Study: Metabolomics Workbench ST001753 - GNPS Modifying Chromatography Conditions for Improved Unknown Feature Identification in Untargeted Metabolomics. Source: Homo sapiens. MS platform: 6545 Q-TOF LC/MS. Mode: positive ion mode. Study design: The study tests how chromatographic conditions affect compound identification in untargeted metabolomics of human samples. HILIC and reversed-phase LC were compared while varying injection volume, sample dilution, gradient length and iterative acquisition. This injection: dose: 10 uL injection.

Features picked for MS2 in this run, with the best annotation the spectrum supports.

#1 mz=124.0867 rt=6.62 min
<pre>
[42.0345:56] "C2H4N+ loss of C4H6N2"
[43.0175:11]
[45.0332:12]
[66.0341:20] "C4H4N+ loss of C2H6N2"
[67.0299:17] "C3H3N2+ loss of C3H7N"
[79.0280:12] "C4H3N2+ loss of C2H7N"
[83.0606:67] "C4H7N2+ loss of C2H3N"
[97.0395:22]
[107.0591:14]
[124.0863:100] "C6H10N3+ (precursor)"
</pre>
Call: Composition C6H10N3+; not identified further.

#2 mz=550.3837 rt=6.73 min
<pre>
[86.0944:6]
[95.0828:10]
[104.1062:100] "C5H14NO+"
[105.1074:6]
[153.0510:12]
[184.0735:77] "C5H15NO4P+"
[242.0907:9]
[532.3736:30] "C28H55NO6P+ loss of H2O"
[533.3768:6]
[550.3831:58] "C28H57NO7P+ (precursor)"
</pre>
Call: lysophosphatidylcholine; LPC 20:1; C28H56NO7P; [M+H]+. Double-bond position and branching are not determined.

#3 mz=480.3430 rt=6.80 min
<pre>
[44.0494:3] "C2H6N+"
[45.0340:4] "C2H5O+"
[86.0965:5] "C5H12N+"
[104.1070:42] "C5H14NO+"
[124.9988:10] "C2H6O4P+"
[125.1327:3] "C9H17+"
[184.0731:5] "C5H15NO4P+"
[240.0947:3]
[339.2898:4] "C21H39O3+ loss of C3H12NO3P"
[480.3457:100] "C24H51NO6P+ (precursor)"
</pre>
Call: Likely formula C24H50NO6P ([M+H]+, ion C24H51NO6P+). Likely class: Glycerophospholipids.

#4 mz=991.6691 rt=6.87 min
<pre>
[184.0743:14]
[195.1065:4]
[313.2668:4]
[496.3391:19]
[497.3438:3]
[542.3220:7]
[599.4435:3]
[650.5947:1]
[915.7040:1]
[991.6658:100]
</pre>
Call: Composition C48H101N2O14P2+; not identified further. Likely class: Glycerophospholipids.

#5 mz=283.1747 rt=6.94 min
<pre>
[43.0180:9] "C2H3O+"
[45.0337:100] "C2H5O+"
[85.0286:5] "C4H5O2+ loss of C8H22O5"
[87.0441:7] "C4H7O2+ loss of C8H20O5"
[89.0601:89] "C4H9O2+ loss of C8H18O5"
[96.0540:7]
[133.0867:8] "C6H13O3+ loss of C6H14O4"
[177.0889:15]
</pre>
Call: [M+H]+ of C12H26O7: Hexaethylene glycol, OCCOCCOCCOCCOCCOCCO, or an isomer much like it. Likely class: Organooxygen compounds.
Structure candidates for C12H26O7 [M+H]+, most likely first: Hexaethylene glycol, OCCOCCOCCOCCOCCOCCO, p=0.47; none of these, p=0.53

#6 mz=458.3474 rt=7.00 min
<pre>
[45.0448:21]
[83.0853:10] "C6H11+"
[85.0283:36] "C4H5O2+"
[114.1340:7]
[123.0431:8] "C7H7O2+"
[144.1005:10]
[297.2448:13]
[441.2480:7]
[442.2027:6]
[458.3442:100] "C25H48NO6+ (precursor)"
</pre>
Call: acylcarnitine; CAR 18:1;O2; C25H47NO6; [M+H]+.

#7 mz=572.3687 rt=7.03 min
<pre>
[43.0180:9] "C2H3O+"
[104.1072:79] "C5H14NO+"
[107.0694:9] "C4H11O3+"
[184.0718:85] "C9H12O4+•"
[258.1088:15] "C8H21NO6P+"
[371.2270:6]
[497.3422:10]
[553.0376:7]
[554.3677:17]
[572.3676:100] "C30H55NO7P+ (precursor)"
</pre>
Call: Lipid: LPC 22:4 (C30H54NO7P, [M+H]+).

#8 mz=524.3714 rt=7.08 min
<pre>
[86.0963:5] "C5H12N+"
[104.1069:70] "C5H14NO+"
[184.0733:100] "C5H15NO4P+"
[506.3598:12] "C26H53NO6P+ loss of H2O"
[524.3712:84] "C26H55NO7P+ (precursor)"
</pre>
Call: Lipid: LPC 18:0 (C26H54NO7P, [M+H]+). Branching and the place of the chain on the backbone are not determined.
